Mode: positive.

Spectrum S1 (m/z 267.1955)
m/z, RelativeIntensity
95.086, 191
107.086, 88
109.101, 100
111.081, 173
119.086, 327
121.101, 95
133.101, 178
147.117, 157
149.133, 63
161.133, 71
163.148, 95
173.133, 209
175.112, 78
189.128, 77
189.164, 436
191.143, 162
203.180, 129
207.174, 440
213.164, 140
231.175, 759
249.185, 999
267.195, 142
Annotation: C16H27O3+; most likely C16H26O3 as [M+H]+. No structure assigned. Elutes at 8.3 min.
Annotated peaks: 95.086 = C7H11+; 107.086 = C8H11+; 109.101 = C8H13+; 111.081 = C7H11O+; 119.086 = C9H11+; 121.101 = C9H13+; 133.101 = C10H13+; 147.117 = C11H15+; 149.133 = C11H17+; 161.133 = C12H17+; 163.148 = C12H19+; 173.133 = C13H17+ (C3H10O3 lost); 189.128 = C13H17O+ (C3H10O2 lost); 189.164 = C14H21+ (C2H6O3 lost); 191.143 = C13H19O+ (C3H8O2 lost); 203.180 = C15H23+ (CH2O2 + H2O lost); 207.174 = C14H23O+ (C2H4O2 lost); 213.164 = C16H21+ (3 H2O lost); 231.175 = C16H23O+ (2 H2O lost); 249.185 = C16H25O2+ (H2O lost); 267.195 = C16H27O3+ (precursor)

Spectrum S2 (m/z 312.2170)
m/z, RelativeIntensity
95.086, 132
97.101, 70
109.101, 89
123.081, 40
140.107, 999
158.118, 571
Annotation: The ion is C17H30NO4+. Elutes at 8.3 min.
Annotated peaks: 95.086 = C7H11+; 97.101 = C7H13+; 109.101 = C8H13+; 123.081 = C8H11O+; 140.107 = C8H14NO+; 158.118 = C8H16NO2+

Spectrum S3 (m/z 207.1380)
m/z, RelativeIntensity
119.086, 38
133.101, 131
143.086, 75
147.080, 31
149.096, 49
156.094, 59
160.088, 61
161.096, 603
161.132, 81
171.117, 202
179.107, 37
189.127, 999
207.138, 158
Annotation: C13H19O2+; most likely C13H18O2 as [M+H]+. No structure assigned. Elutes at 8.2 min.
Annotated peaks: 133.101 = C10H13+ (C3H6O2 lost); 143.086 = C11H11+ (C2H8O2 lost); 149.096 = C10H13O+ (C3H6O lost); 161.096 = C11H13O+ (C2H6O lost); 161.132 = C12H17+ (CH2O2 lost); 171.117 = C13H15+ (2 H2O lost); 189.127 = C13H17O+ (H2O lost); 207.138 = C13H19O2+ (precursor)

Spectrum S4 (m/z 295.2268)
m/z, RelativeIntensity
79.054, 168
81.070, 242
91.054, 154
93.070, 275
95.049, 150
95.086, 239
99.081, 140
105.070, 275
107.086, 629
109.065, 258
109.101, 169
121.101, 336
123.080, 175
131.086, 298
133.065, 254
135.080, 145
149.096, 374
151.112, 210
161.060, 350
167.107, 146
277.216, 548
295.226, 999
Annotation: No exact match. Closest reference: FA 18:3;O2 ([M+H-H2O]+ 293.2111), shifted by +2.0157 (+H2). 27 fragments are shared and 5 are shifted. Ion formula C18H31O3+. The link is tentative. Elutes at 8.2 min.
Annotated peaks: 79.054 = C6H7+; 81.070 = C6H9+; 91.054 = C7H7+; 93.070 = C7H9+; 95.049 = C6H7O+; 95.086 = C7H11+; 99.081 = C6H11O+; 105.070 = C8H9+; 107.086 = C8H11+; 109.065 = C7H9O+; 109.101 = C8H13+; 121.101 = C9H13+; 123.080 = C8H11O+; 131.086 = C10H11+; 135.080 = C9H11O+; 149.096 = C10H13O+; 151.112 = C10H15O+; 277.216 = C18H29O2+ (H2O lost); 295.226 = C18H31O3+ (precursor)

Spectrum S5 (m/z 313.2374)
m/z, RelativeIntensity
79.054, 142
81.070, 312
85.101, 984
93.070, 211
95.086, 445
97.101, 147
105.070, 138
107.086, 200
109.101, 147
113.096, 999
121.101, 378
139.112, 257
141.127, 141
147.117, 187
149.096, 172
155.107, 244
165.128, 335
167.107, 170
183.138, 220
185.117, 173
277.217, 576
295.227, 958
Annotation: The ion is C18H33O4+. Elutes at 8.4 min.
Annotated peaks: 79.054 = C6H7+; 81.070 = C6H9+; 85.101 = C6H13+; 93.070 = C7H9+; 95.086 = C7H11+; 97.101 = C7H13+; 105.070 = C8H9+; 107.086 = C8H11+; 109.101 = C8H13+; 113.096 = C7H13O+; 121.101 = C9H13+; 139.112 = C9H15O+; 141.127 = C9H17O+; 147.117 = C11H15+; 149.096 = C10H13O+; 155.107 = C9H15O2+; 165.128 = C11H17O+; 167.107 = C10H15O2+; 183.138 = C11H19O2+; 185.117 = C10H17O3+; 277.217 = C18H29O2+ (2 H2O lost); 295.227 = C18H31O3+ (H2O lost)
Structure candidates for C18H32O4 [M+H]+, most likely first: 10,12-dioxooctadecanoic acid, CCCCCCC(=O)CC(=O)CCCCCCCCC(=O)O (0.13); not listed (0.87)

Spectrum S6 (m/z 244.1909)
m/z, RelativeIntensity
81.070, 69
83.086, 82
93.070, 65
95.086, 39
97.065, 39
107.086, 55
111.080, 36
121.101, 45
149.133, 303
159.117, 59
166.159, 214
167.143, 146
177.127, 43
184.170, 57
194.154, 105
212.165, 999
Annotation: The ion is C13H26NO3+. Elutes at 8.4 min.
Annotated peaks: 81.070 = C6H9+; 83.086 = C6H11+; 93.070 = C7H9+; 107.086 = C8H11+; 121.101 = C9H13+; 149.133 = C11H17+ (C2H9NO3 lost); 159.117 = C12H15+ (CH11NO3 lost); 166.159 = C11H20N+ (C2H6O3 lost); 167.143 = C11H19O+ (C2H7NO2 lost); 177.127 = C12H17O+ (CH9NO2 lost); 184.170 = C11H22NO+ (C2H4O2 lost); 194.154 = C12H20NO+ (CH6O2 lost); 212.165 = C12H22NO2+ (CH4O lost)

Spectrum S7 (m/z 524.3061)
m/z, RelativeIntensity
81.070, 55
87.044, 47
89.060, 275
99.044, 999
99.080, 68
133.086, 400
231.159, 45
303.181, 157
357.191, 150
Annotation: C24H46NO11+; most likely C24H42O11 as [M+NH4]+. No structure assigned. Elutes at 8.4 min.
Annotated peaks: 81.070 = C6H9+; 87.044 = C4H7O2+; 89.060 = C4H9O2+; 99.044 = C5H7O2+; 99.080 = C6H11O+; 133.086 = C6H13O3+; 231.159 = C12H23O4+; 303.181 = C15H27O6+

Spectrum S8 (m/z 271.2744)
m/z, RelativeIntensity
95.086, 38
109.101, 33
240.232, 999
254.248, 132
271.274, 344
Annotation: C16H35N2O+; most likely C16H34N2O as [M+H]+. No structure assigned. Elutes at 8.4 min.
Annotated peaks: 240.232 = C15H30NO+ (CH5N lost); 254.248 = C16H32NO+ (NH3 lost); 271.274 = C16H35N2O+ (precursor)
Structure candidates for C16H34N2O [M+H]+, most likely first: N-[3-(methylamino)propyl]dodecanamide, CCCCCCCCCCCC(=O)NCCCNC (0.10); N-(3-aminopropyl)-N-methyldodecanamide, CCCCCCCCCCCC(=O)N(C)CCCN (0.04); not listed (0.86)

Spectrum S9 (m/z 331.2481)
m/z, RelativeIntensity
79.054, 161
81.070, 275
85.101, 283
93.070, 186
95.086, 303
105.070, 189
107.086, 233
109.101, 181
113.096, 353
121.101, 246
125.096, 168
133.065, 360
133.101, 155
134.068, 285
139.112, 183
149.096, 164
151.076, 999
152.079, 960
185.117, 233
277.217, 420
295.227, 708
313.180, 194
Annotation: C18H35O5+; most likely C18H34O5 as [M+H]+. No structure assigned. Elutes at 8.4 min.
Annotated peaks: 79.054 = C6H7+; 81.070 = C6H9+; 85.101 = C6H13+; 93.070 = C7H9+; 95.086 = C7H11+; 105.070 = C8H9+; 107.086 = C8H11+; 109.101 = C8H13+; 113.096 = C7H13O+; 121.101 = C9H13+; 125.096 = C8H13O+; 133.065 = C9H9O+; 133.101 = C10H13+; 139.112 = C9H15O+; 149.096 = C10H13O+; 151.076 = C9H11O2+; 185.117 = C10H17O3+; 277.217 = C18H29O2+ (3 H2O lost); 295.227 = C18H31O3+ (2 H2O lost)

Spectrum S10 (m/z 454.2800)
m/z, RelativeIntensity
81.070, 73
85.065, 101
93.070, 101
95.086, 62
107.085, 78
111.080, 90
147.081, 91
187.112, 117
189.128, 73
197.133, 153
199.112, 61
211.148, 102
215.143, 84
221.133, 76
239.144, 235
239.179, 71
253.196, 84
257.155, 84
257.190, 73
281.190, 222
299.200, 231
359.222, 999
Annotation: C24H40NO7+; most likely C24H36O7 as [M+NH4]+. No structure assigned. Elutes at 8.5 min.
Annotated peaks: 81.070 = C6H9+; 85.065 = C5H9O+; 93.070 = C7H9+; 95.086 = C7H11+; 107.085 = C8H11+; 111.080 = C7H11O+; 147.081 = C10H11O+; 187.112 = C13H15O+; 189.128 = C13H17O+; 197.133 = C15H17+; 199.112 = C14H15O+; 211.148 = C16H19+; 215.143 = C15H19O+; 221.133 = C17H17+; 239.144 = C17H19O+; 239.179 = C18H23+; 257.190 = C18H25O+; 359.222 = C22H31O4+ (C2H9NO3 lost)

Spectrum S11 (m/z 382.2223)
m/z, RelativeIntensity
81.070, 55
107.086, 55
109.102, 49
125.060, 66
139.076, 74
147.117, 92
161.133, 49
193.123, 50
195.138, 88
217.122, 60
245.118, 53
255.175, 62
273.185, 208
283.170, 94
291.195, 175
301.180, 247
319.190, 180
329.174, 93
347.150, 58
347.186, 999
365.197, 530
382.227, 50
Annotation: C20H32NO6+; most likely C20H28O6 as [M+NH4]+. No structure assigned. Elutes at 8.2 min.
Annotated peaks: 81.070 = C6H9+; 107.086 = C8H11+; 109.102 = C8H13+; 125.060 = C7H9O2+; 139.076 = C8H11O2+; 147.117 = C11H15+; 161.133 = C12H17+; 193.123 = C12H17O2+; 195.138 = C12H19O2+; 217.122 = C14H17O2+; 255.175 = C18H23O+; 273.185 = C18H25O2+; 283.170 = C19H23O2+ (CH9NO4 lost); 291.195 = C18H27O3+ (C2H5NO3 lost); 301.180 = C19H25O3+ (CH7NO3 lost); 319.190 = C19H27O4+ (CH5NO2 lost); 329.174 = C20H25O4+ (2 H2O + NH3 lost); 347.186 = C20H27O5+ (H2O + NH3 lost); 365.197 = C20H29O6+ (NH3 lost); 382.227 = C20H32NO6+ (precursor)

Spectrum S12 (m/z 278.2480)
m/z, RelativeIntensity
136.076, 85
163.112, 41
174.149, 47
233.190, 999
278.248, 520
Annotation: The ion is C18H32NO+. Likely class: Benzene and substituted derivatives. Elutes at 8.2 min.
Annotated peaks: 136.076 = C8H10NO+; 163.112 = C11H15O+; 233.190 = C16H25O+ (C2H7N lost); 278.248 = C18H32NO+ (precursor)

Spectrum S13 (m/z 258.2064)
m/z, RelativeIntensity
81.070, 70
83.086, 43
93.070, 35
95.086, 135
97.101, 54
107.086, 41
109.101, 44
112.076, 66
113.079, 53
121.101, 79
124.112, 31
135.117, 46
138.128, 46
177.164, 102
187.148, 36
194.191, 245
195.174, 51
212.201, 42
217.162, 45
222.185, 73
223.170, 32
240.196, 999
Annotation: C14H28NO3+; most likely C14H27NO3 as [M+H]+. No structure assigned. Likely class: Fatty Acyls. Elutes at 8.2 min.
Annotated peaks: 81.070 = C6H9+; 83.086 = C6H11+; 95.086 = C7H11+; 97.101 = C7H13+; 107.086 = C8H11+; 109.101 = C8H13+; 112.076 = C6H10NO+; 121.101 = C9H13+; 135.117 = C10H15+; 138.128 = C9H16N+; 177.164 = C13H21+ (CH7NO3 lost); 194.191 = C13H24N+ (CH2O2 + H2O lost); 195.174 = C13H23O+ (CH5NO2 lost); 212.201 = C13H26NO+ (CH2O2 lost); 222.185 = C14H24NO+ (2 H2O lost); 240.196 = C14H26NO2+ (H2O lost)
Structure candidates for C14H27NO3 [M+H]+, most likely first: 14-amino-14-oxotetradecanoic acid, NC(=O)CCCCCCCCCCCCC(=O)O (in silico) (0.12); 14-amino-7-oxotetradecanoic acid, NCCCCCCCC(=O)CCCCCC(=O)O (0.06); not listed (0.82)

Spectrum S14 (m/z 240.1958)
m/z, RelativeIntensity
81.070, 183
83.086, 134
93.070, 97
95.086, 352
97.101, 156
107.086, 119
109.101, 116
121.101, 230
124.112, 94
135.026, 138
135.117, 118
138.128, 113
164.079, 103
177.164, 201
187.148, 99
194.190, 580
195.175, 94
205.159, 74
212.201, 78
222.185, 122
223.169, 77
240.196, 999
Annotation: The ion is C14H26NO2+. Elutes at 8.2 min.
Annotated peaks: 81.070 = C6H9+; 83.086 = C6H11+; 93.070 = C7H9+; 95.086 = C7H11+; 97.101 = C7H13+; 107.086 = C8H11+; 109.101 = C8H13+; 121.101 = C9H13+; 124.112 = C8H14N+; 135.117 = C10H15+; 138.128 = C9H16N+; 177.164 = C13H21+ (CH5NO2 lost); 187.148 = C14H19+ (2 H2O + NH3 lost); 194.190 = C13H24N+ (CH2O2 lost); 195.175 = C13H23O+ (CH3NO lost); 205.159 = C14H21O+ (H2O + NH3 lost); 212.201 = C13H26NO+ (CO lost); 222.185 = C14H24NO+ (H2O lost); 223.169 = C14H23O2+ (NH3 lost); 240.196 = C14H26NO2+ (precursor)

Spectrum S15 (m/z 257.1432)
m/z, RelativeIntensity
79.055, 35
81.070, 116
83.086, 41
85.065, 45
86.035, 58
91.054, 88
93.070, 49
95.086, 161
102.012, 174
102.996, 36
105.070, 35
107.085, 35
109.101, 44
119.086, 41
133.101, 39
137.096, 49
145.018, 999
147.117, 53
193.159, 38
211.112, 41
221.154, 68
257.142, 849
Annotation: C11H21N4OS+; most likely C11H20N4OS as [M+H]+. No structure assigned. Elutes at 8.4 min.
Annotated peaks: 81.070 = C6H9+; 83.086 = C6H11+; 85.065 = C5H9O+; 91.054 = C7H7+; 93.070 = C7H9+; 95.086 = C7H11+; 109.101 = C8H13+; 119.086 = C9H11+; 137.096 = C9H13O+; 257.142 = C11H21N4OS+ (precursor)

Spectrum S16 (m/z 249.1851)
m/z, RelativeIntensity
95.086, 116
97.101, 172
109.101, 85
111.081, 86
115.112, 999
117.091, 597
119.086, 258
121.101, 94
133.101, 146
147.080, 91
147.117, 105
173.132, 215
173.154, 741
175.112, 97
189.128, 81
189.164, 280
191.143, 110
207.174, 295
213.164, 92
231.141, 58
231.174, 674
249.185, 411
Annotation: The ion is C16H25O2+. Elutes at 8.3 min.
Annotated peaks: 95.086 = C7H11+; 97.101 = C7H13+; 109.101 = C8H13+; 111.081 = C7H11O+; 115.112 = C7H15O+; 117.091 = C6H13O2+; 119.086 = C9H11+; 121.101 = C9H13+; 133.101 = C10H13+; 147.080 = C10H11O+; 147.117 = C11H15+; 173.132 = C13H17+ (C3H8O2 lost); 173.154 = C10H21O2+ (C6H4 lost); 175.112 = C12H15O+ (C4H10O lost); 189.128 = C13H17O+ (C3H8O lost); 189.164 = C14H21+ (C2H4O2 lost); 191.143 = C13H19O+ (C3H6O lost); 207.174 = C14H23O+ (C2H2O lost); 213.164 = C16H21+ (2 H2O lost); 231.174 = C16H23O+ (H2O lost); 249.185 = C16H25O2+ (precursor)

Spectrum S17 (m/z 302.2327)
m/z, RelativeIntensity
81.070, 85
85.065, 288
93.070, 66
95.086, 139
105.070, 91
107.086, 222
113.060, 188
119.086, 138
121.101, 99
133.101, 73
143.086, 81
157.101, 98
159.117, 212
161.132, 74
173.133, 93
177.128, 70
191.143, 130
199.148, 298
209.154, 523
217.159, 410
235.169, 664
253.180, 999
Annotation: The ion is C16H32NO4+. Elutes at 8.3 min.
Annotated peaks: 81.070 = C6H9+; 85.065 = C5H9O+; 93.070 = C7H9+; 95.086 = C7H11+; 105.070 = C8H9+; 107.086 = C8H11+; 113.060 = C6H9O2+; 119.086 = C9H11+; 121.101 = C9H13+; 133.101 = C10H13+; 143.086 = C11H11+; 157.101 = C12H13+; 159.117 = C12H15+; 161.132 = C12H17+; 173.133 = C13H17+; 191.143 = C13H19O+; 199.148 = C15H19+; 209.154 = C13H21O2+ (C3H11NO2 lost); 217.159 = C15H21O+ (CH11NO3 lost); 235.169 = C15H23O2+ (CH9NO2 lost); 253.180 = C15H25O3+ (CH7NO lost)

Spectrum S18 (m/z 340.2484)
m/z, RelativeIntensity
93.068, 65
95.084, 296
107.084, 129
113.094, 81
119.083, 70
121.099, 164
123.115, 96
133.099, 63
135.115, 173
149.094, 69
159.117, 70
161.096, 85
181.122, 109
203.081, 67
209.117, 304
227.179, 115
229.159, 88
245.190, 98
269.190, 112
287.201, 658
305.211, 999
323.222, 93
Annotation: C19H34NO4+; most likely C19H30O4 as [M+NH4]+. No structure assigned. Elutes at 8.3 min.
Annotated peaks: 159.117 = C12H15+; 161.096 = C11H13O+; 181.122 = C11H17O2+; 209.117 = C12H17O3+; 227.179 = C17H23+; 229.159 = C16H21O+; 245.190 = C17H25O+ (C2H9NO3 lost); 269.190 = C19H25O+ (H9NO3 lost); 287.201 = C19H27O2+ (2 H2O + NH3 lost); 305.211 = C19H29O3+ (H2O + NH3 lost); 323.222 = C19H31O4+ (NH3 lost)

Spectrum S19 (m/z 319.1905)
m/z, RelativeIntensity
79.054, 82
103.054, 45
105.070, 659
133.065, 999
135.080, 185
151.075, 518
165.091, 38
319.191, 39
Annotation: The ion is C19H27O4+. Elutes at 8.2 min.
Annotated peaks: 79.054 = C6H7+; 103.054 = C8H7+; 105.070 = C8H9+; 133.065 = C9H9O+; 135.080 = C9H11O+; 151.075 = C9H11O2+; 319.191 = C19H27O4+ (precursor)

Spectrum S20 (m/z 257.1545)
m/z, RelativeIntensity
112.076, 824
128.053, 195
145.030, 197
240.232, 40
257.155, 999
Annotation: Unassigned. Elutes at 8.2 min.

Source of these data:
Source given for the study: environmental samples
MS platform: Q Exactive
Preparation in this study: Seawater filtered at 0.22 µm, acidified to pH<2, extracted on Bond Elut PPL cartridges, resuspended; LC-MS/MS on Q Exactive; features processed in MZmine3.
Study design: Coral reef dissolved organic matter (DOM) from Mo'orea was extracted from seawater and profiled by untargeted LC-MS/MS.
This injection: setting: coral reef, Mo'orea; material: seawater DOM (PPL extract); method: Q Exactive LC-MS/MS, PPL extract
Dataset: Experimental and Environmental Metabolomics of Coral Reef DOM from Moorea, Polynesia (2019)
